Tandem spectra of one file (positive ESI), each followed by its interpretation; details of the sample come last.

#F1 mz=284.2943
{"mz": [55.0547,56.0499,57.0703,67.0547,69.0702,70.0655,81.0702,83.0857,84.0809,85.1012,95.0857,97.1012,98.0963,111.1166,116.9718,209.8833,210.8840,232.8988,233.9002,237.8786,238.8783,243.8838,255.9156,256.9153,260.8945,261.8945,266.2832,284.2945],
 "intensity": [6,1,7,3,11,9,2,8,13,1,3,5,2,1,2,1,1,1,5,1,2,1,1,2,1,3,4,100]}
Likely formula C18H37NO ([M+H]+, ion C18H38NO+). It comes off at 546 s.
Peaks:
284.2945 C18H38NO+ precursor
266.2832 C18H36N+ (H2O lost)
111.1166 C8H15+
98.0963 C6H12N+
97.1012 C7H13+
95.0857 C7H11+
85.1012 C6H13+
84.0809 C5H10N+
83.0857 C6H11+
81.0702 C6H9+
70.0655 C4H8N+
69.0702 C5H9+
67.0547 C5H7+
57.0703 C4H9+
56.0499 C3H6N+
55.0547 C4H7+
Possible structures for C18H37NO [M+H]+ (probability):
0.18 N-octadecylidenehydroxylamine, CCCCCCCCCCCCCCCCCC=NO
0.82 none of these

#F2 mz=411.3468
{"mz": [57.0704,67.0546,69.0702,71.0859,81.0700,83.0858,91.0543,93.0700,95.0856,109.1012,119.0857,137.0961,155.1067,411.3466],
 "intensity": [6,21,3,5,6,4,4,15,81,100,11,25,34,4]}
Likely formula C25H46O4 ([M+H]+, ion C25H47O4+). It comes off at 548 s.
Peaks:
411.3466 C25H47O4+ precursor
155.1067 C9H15O2+
137.0961 C9H13O+
119.0857 C9H11+
109.1012 C8H13+
95.0856 C7H11+
93.0700 C7H9+
91.0543 C7H7+
81.0700 C6H9+
71.0859 C5H11+
67.0546 C5H7+
57.0704 C4H9+
Possible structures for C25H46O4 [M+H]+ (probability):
0.07 CCCCCCCCCCCCCCCC(=O)OC1CC(=O)OC(C(C)C)C1C (in silico)
0.03 CCCCCCCCCCCCCCCC(=O)OCC1(CC(=O)O)CCCCC1 (in silico)
0.03 CCCCCCCCCCCCCCCC(=O)OC1CC(=O)OC(C(C)CC)C1 (in silico)
0.87 none of these

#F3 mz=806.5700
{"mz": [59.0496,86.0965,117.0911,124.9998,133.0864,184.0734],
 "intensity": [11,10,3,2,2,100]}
phosphatidylcholine; PC 38:6; C46H80NO8P; [M+H]+. Sum composition; the individual chains are not resolved. It comes off at 549 s.
Peaks:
184.0734 C5H15NO4P+
86.0965 C5H12N+
59.0496 C3H7O+

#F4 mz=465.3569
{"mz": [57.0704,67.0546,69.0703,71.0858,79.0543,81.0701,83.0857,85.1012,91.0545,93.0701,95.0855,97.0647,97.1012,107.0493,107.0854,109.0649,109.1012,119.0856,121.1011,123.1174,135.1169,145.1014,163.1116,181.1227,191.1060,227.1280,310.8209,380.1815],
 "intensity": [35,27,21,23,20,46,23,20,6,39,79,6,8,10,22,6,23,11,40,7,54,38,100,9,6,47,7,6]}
Composition C28H49O5+; not identified further. It comes off at 550 s.
Peaks:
227.1280 C12H19O4+
191.1060 C12H15O2+
181.1227 C11H17O2+
163.1116 C11H15O+
145.1014 C11H13+
135.1169 C10H15+
123.1174 C9H15+
121.1011 C9H13+
119.0856 C9H11+
109.1012 C8H13+
109.0649 C7H9O+
107.0854 C8H11+
107.0493 C7H7O+
97.1012 C7H13+
97.0647 C6H9O+
95.0855 C7H11+
93.0701 C7H9+
91.0545 C7H7+
85.1012 C6H13+
83.0857 C6H11+
81.0701 C6H9+
79.0543 C6H7+
71.0858 C5H11+
69.0703 C5H9+
67.0546 C5H7+
57.0704 C4H9+

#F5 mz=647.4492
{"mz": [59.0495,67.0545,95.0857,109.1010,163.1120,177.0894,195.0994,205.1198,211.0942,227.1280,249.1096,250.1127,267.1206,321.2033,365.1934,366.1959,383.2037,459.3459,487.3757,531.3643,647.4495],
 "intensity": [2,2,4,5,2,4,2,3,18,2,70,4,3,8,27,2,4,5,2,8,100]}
Likely formula C36H64O8 ([M+Na]+, ion C36H64NaO8+). It comes off at 551 s.
Peaks:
647.4495 C36H64NaO8+ precursor
531.3643 C30H52NaO6+
383.2037 C18H32NaO7+
365.1934 C18H30NaO6+
321.2033 C17H30NaO4+
249.1096 C12H18NaO4+
211.0942 C9H16NaO4+
205.1198 C11H18NaO2+
177.0894 C9H14NaO2+
109.1010 C8H13+
95.0857 C7H11+

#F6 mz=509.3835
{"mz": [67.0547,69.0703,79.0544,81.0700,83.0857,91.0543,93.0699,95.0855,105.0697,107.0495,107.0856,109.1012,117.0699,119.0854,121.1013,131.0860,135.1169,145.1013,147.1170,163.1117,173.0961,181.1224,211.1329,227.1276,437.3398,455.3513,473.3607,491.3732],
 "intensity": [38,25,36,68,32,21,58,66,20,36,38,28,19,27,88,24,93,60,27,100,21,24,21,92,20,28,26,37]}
Likely formula C30H52O6 ([M+H]+, ion C30H53O6+). Likely class: Fatty Acyls. It comes off at 552 s.
Peaks:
491.3732 C30H51O5+ (H2O lost)
473.3607 C30H49O4+ (2 H2O lost)
455.3513 C30H47O3+ (3 H2O lost)
437.3398 C30H45O2+ (H8O4 lost)
227.1276 C12H19O4+
211.1329 C12H19O3+
181.1224 C11H17O2+
173.0961 C12H13O+
163.1117 C11H15O+
147.1170 C11H15+
145.1013 C11H13+
135.1169 C10H15+
131.0860 C10H11+
121.1013 C9H13+
119.0854 C9H11+
117.0699 C9H9+
109.1012 C8H13+
107.0856 C8H11+
107.0495 C7H7O+
105.0697 C8H9+
95.0855 C7H11+
93.0699 C7H9+
91.0543 C7H7+
83.0857 C6H11+
81.0700 C6H9+
79.0544 C6H7+
69.0703 C5H9+
67.0547 C5H7+

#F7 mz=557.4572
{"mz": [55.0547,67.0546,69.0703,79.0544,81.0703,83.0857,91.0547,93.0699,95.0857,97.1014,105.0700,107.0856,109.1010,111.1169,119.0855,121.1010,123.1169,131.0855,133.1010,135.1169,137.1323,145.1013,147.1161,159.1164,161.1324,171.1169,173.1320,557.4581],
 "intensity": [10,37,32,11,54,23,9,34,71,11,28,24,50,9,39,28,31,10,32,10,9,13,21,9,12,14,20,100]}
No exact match. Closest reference: DG 36:6 ([M+H]+ 613.4827), shifted by -56.0262 (-C3H4O). (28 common, 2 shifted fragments) So [M+H]+ of C36H60O4. Treat the relationship as a lead only. It comes off at 553 s.
Peaks:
557.4581 C36H61O4+ precursor
173.1320 C13H17+
171.1169 C13H15+
161.1324 C12H17+
159.1164 C12H15+
147.1161 C11H15+
145.1013 C11H13+
137.1323 C10H17+
135.1169 C10H15+
133.1010 C10H13+
131.0855 C10H11+
123.1169 C9H15+
121.1010 C9H13+
119.0855 C9H11+
109.1010 C8H13+
107.0856 C8H11+
105.0700 C8H9+
97.1014 C7H13+
95.0857 C7H11+
93.0699 C7H9+
91.0547 C7H7+
83.0857 C6H11+
81.0703 C6H9+
79.0544 C6H7+
69.0703 C5H9+
67.0546 C5H7+
55.0547 C4H7+

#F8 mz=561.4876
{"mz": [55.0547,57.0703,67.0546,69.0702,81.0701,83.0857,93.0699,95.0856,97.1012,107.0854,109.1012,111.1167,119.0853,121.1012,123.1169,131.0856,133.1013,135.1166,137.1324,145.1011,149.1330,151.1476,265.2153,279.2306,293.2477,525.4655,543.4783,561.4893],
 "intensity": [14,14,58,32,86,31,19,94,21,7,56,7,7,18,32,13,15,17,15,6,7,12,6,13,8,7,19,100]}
Composition C36H65O4+; not identified further. It comes off at 554 s.
Peaks:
561.4893 C36H65O4+ precursor
543.4783 C36H63O3+ (H2O lost)
525.4655 C36H61O2+ (2 H2O lost)
293.2477 C19H33O2+
265.2153 C17H29O2+
151.1476 C11H19+
149.1330 C11H17+
145.1011 C11H13+
137.1324 C10H17+
135.1166 C10H15+
133.1013 C10H13+
131.0856 C10H11+
123.1169 C9H15+
121.1012 C9H13+
119.0853 C9H11+
111.1167 C8H15+
109.1012 C8H13+
107.0854 C8H11+
97.1012 C7H13+
95.0856 C7H11+
93.0699 C7H9+
83.0857 C6H11+
81.0701 C6H9+
69.0702 C5H9+
67.0546 C5H7+
57.0703 C4H9+
55.0547 C4H7+

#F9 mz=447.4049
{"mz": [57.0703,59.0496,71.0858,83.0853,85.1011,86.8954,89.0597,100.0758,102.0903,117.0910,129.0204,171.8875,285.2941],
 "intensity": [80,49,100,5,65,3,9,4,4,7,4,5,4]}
Likely formula C26H54O5 ([M+H]+, ion C26H55O5+). Likely class: Organooxygen compounds. It comes off at 556 s.
Peaks:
117.0910 C6H13O2+
85.1011 C6H13+
83.0853 C6H11+
71.0858 C5H11+
59.0496 C3H7O+
57.0703 C4H9+
Possible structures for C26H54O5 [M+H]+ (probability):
0.16 CCCCCCCCCCCCCCOCC(C)OCC(C)OCC(C)OCC(C)O (in silico)
0.05 2-[2-[2-(2-octadecoxyethoxy)ethoxy]ethoxy]ethanol, CCCCCCCCCCCCCCCCCCOCCOCCOCCOCCO
0.79 none of these

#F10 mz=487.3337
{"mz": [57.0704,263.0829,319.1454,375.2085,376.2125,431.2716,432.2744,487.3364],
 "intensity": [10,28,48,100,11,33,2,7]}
Likely formula C30H47O3P ([M+H]+, ion C30H48O3P+). Likely class: Benzene and substituted derivatives. It comes off at 557 s.
Peaks:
487.3364 C30H48O3P+ precursor
431.2716 C26H40O3P+ (C4H8 lost)
375.2085 C22H32O3P+
319.1454 C18H24O3P+
263.0829 C14H16O3P+
57.0704 C4H9+
Possible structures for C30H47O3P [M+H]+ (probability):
0.08 CCP(=O)(Oc1ccc(C(C)(C)C)cc1C(C)(C)C)Oc1ccc(C(C)(C)C)cc1C(C)(C)C (in silico)
0.06 bis(2,4-ditert-butyl-6-methylphenyl) hydrogen phosphite, Cc1cc(C(C)(C)C)cc(C(C)(C)C)c1OP(O)Oc1c(C)cc(C(C)(C)C)cc1C(C)(C)C
0.04 bis(2,4-ditert-butylphenyl) ethyl phosphite, CCOP(Oc1ccc(C(C)(C)C)cc1C(C)(C)C)Oc1ccc(C(C)(C)C)cc1C(C)(C)C
0.04 bis(2,6-ditert-butyl-4-methylphenyl) hydrogen phosphite, Cc1cc(C(C)(C)C)c(OP(O)Oc2c(C(C)(C)C)cc(C)cc2C(C)(C)C)c(C(C)(C)C)c1
0.78 none of these

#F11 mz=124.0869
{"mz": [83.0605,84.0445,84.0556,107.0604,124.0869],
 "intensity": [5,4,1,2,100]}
Composition C6H10N3+; not identified further. Likely class: Diazines. It comes off at 562 s.
Peaks:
124.0869 C6H10N3+ precursor
107.0604 C6H7N2+ (NH3 lost)
84.0556 C3H6N3+ (C3H4 lost)
83.0605 C4H7N2+ (C2H3N lost)

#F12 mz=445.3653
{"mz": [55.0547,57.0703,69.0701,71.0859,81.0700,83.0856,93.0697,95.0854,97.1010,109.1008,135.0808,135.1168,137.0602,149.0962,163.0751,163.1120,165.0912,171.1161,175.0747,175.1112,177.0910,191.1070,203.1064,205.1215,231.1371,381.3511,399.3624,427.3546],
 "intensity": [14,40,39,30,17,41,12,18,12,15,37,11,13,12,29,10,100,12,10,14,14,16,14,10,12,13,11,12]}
Composition C29H49O3+; not identified further. Likely class: Prenol lipids. It comes off at 563 s.
Peaks:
399.3624 C28H47O+ (CH2O2 lost)
381.3511 C28H45+ (CH2O2 + H2O lost)
231.1371 C15H19O2+
205.1215 C13H17O2+
203.1064 C13H15O2+
191.1070 C12H15O2+
177.0910 C11H13O2+
175.1112 C12H15O+
175.0747 C11H11O2+
171.1161 C13H15+
165.0912 C10H13O2+
163.1120 C11H15O+
163.0751 C10H11O2+
149.0962 C10H13O+
137.0602 C8H9O2+
135.1168 C10H15+
135.0808 C9H11O+
109.1008 C8H13+
97.1010 C7H13+
95.0854 C7H11+
93.0697 C7H9+
83.0856 C6H11+
81.0700 C6H9+
71.0859 C5H11+
69.0701 C5H9+
57.0703 C4H9+
55.0547 C4H7+

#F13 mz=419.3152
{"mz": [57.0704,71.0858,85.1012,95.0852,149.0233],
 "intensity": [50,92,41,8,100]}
Formula C26H42O4 ([M+H]+), rings plus double bonds: 6. No structure assigned. It comes off at 564 s.
Peaks:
149.0233 C8H5O3+
95.0852 C7H11+
85.1012 C6H13+
71.0858 C5H11+
57.0704 C4H9+

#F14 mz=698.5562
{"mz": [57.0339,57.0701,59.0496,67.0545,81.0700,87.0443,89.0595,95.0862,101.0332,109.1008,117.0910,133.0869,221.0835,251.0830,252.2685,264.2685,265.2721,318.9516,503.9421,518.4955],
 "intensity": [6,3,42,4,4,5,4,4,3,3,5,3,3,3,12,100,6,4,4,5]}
[M+H]+ of HexCer 18:1;O2/16:1, C40H75NO8 (rule-based lipid annotation). It comes off at 571 s.
Peaks:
264.2685 C18H34N+
252.2685 C17H34N+
117.0910 C6H13O2+
87.0443 C4H7O2+
59.0496 C3H7O+
57.0339 C3H5O+

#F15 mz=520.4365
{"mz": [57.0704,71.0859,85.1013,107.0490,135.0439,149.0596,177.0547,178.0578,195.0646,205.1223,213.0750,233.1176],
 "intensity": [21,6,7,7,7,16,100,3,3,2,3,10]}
Likely formula C32H54O4 ([M+NH4]+, ion C32H58NO4+). It comes off at 604 s.
Peaks:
233.1176 C14H17O3+
177.0547 C10H9O3+
149.0596 C9H9O2+
135.0439 C8H7O2+
107.0490 C7H7O+
85.1013 C6H13+
71.0859 C5H11+
57.0704 C4H9+

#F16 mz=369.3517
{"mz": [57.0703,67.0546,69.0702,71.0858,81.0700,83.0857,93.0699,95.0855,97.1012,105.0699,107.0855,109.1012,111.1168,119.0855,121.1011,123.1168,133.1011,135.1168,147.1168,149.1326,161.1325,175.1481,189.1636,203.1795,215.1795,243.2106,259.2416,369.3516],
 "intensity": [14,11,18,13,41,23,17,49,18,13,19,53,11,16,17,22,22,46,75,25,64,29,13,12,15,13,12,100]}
Composition C27H45+; not identified further. Likely class: Steroids and steroid derivatives. It comes off at 606 s.
Peaks:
369.3516 C27H45+ precursor
259.2416 C19H31+
243.2106 C18H27+
215.1795 C16H23+
203.1795 C15H23+
189.1636 C14H21+
175.1481 C13H19+
161.1325 C12H17+
149.1326 C11H17+
147.1168 C11H15+
135.1168 C10H15+
133.1011 C10H13+
123.1168 C9H15+
121.1011 C9H13+
119.0855 C9H11+
111.1168 C8H15+
109.1012 C8H13+
107.0855 C8H11+
105.0699 C8H9+
97.1012 C7H13+
95.0855 C7H11+
93.0699 C7H9+
83.0857 C6H11+
81.0700 C6H9+
71.0858 C5H11+
69.0702 C5H9+
67.0546 C5H7+
57.0703 C4H9+

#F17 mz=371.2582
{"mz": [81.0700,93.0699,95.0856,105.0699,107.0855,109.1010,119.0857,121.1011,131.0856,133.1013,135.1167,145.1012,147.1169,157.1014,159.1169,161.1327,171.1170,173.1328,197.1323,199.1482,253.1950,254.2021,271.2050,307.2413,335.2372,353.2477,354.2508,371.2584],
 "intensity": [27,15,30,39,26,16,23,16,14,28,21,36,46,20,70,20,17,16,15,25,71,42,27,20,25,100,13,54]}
Composition C24H35O3+; not identified further. Likely class: Steroids and steroid derivatives. It comes off at 608 s.
Peaks:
371.2584 C24H35O3+ precursor
353.2477 C24H33O2+ (H2O lost)
335.2372 C24H31O+ (2 H2O lost)
307.2413 C23H31+ (CH2O2 + H2O lost)
271.2050 C19H27O+
254.2021 C19H26+•
253.1950 C19H25+
199.1482 C15H19+
197.1323 C15H17+
173.1328 C13H17+
171.1170 C13H15+
161.1327 C12H17+
159.1169 C12H15+
157.1014 C12H13+
147.1169 C11H15+
145.1012 C11H13+
135.1167 C10H15+
133.1013 C10H13+
131.0856 C10H11+
121.1011 C9H13+
119.0857 C9H11+
109.1010 C8H13+
107.0855 C8H11+
105.0699 C8H9+
95.0856 C7H11+
93.0699 C7H9+
81.0700 C6H9+

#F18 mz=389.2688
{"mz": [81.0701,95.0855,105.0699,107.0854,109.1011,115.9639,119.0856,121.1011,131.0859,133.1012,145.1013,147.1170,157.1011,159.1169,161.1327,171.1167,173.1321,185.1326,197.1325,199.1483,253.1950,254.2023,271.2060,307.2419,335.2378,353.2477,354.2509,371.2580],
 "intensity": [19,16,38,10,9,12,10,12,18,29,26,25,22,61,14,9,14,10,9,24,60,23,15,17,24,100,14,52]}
Composition C24H37O4+; not identified further. It comes off at 608 s.
Peaks:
371.2580 C24H35O3+ (H2O lost)
353.2477 C24H33O2+ (2 H2O lost)
335.2378 C24H31O+ (3 H2O lost)
307.2419 C23H31+ (CH6O4 lost)
271.2060 C19H27O+
254.2023 C19H26+•
253.1950 C19H25+
199.1483 C15H19+
197.1325 C15H17+
185.1326 C14H17+
173.1321 C13H17+
171.1167 C13H15+
161.1327 C12H17+
159.1169 C12H15+
157.1011 C12H13+
147.1170 C11H15+
145.1013 C11H13+
133.1012 C10H13+
131.0859 C10H11+
121.1011 C9H13+
119.0856 C9H11+
109.1011 C8H13+
107.0854 C8H11+
105.0699 C8H9+
95.0855 C7H11+
81.0701 C6H9+

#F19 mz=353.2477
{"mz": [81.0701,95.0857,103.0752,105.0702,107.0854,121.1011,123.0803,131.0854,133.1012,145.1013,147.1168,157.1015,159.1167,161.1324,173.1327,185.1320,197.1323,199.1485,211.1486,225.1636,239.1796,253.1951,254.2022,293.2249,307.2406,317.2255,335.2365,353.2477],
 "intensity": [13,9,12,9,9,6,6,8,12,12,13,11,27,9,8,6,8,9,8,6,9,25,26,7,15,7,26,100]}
Composition C24H33O2+; not identified further. Likely class: Steroids and steroid derivatives. It comes off at 608 s.
Peaks:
353.2477 C24H33O2+ precursor
335.2365 C24H31O+ (H2O lost)
317.2255 C24H29+ (2 H2O lost)
254.2022 C19H26+•
253.1951 C19H25+
239.1796 C18H23+
225.1636 C17H21+
211.1486 C16H19+
199.1485 C15H19+
197.1323 C15H17+
185.1320 C14H17+
173.1327 C13H17+
161.1324 C12H17+
159.1167 C12H15+
157.1015 C12H13+
147.1168 C11H15+
145.1013 C11H13+
133.1012 C10H13+
131.0854 C10H11+
123.0803 C8H11O+
121.1011 C9H13+
107.0854 C8H11+
105.0702 C8H9+
103.0752 C5H11O2+
95.0857 C7H11+
81.0701 C6H9+

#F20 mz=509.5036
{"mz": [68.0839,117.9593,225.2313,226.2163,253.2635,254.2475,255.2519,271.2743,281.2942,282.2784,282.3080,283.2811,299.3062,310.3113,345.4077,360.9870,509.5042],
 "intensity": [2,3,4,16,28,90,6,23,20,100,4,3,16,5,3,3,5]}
Likely formula C32H64N2O2 ([M+H]+, ion C32H65N2O2+). Likely class: Fatty Acyls. It comes off at 615 s.
Peaks:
509.5042 C32H65N2O2+ precursor
310.3113 C20H40NO+
299.3062 C18H39N2O+
282.2784 C18H36NO+
281.2942 C18H37N2+
271.2743 C16H35N2O+
254.2475 C16H32NO+
253.2635 C16H33N2+
226.2163 C14H28NO+
Possible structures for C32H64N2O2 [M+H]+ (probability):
0.50 N-[2-(tetradecanoylamino)ethyl]hexadecanamide, CCCCCCCCCCCCCCCC(=O)NCCNC(=O)CCCCCCCCCCCCC
0.50 none of these

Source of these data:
Species: Mus musculus
Acquired on: Q Exactive
Preparation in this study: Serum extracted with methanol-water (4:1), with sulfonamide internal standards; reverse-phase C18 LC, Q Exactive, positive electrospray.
Run details: treatment: sleep deprivation; extract: methanol-water (4:1); material: serum; strain: C57BL/6N; method: C18 reverse phase, positive mode, Q Exactive
Dataset: ONR Primary - plasma
Keywords: sleep, GNPS, plasma, metabolomics
